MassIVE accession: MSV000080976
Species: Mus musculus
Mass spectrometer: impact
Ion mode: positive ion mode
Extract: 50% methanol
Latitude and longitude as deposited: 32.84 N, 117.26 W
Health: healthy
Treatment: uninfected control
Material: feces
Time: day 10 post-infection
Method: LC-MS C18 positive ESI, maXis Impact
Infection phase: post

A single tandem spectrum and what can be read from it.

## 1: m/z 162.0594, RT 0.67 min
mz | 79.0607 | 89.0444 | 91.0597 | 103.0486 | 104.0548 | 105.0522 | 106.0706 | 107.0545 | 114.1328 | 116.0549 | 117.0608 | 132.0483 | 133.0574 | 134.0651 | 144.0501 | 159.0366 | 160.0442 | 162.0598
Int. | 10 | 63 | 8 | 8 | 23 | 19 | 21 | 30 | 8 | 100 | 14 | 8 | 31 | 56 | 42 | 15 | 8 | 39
assignment | - | - | - | - | C4H10NS+ loss of C2H2O2 | - | C4H12NS+ loss of C2O2 | C4H11OS+ loss of C2HNO | - | C5H10NS+ loss of CH2O2 | - | C5H10NOS+ loss of CH2O | - | C5H12NOS+ loss of CO | C6H10NOS+ loss of H2O | - | - | precursor

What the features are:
1 (162.0594): The ion is C6H12NO2S+.
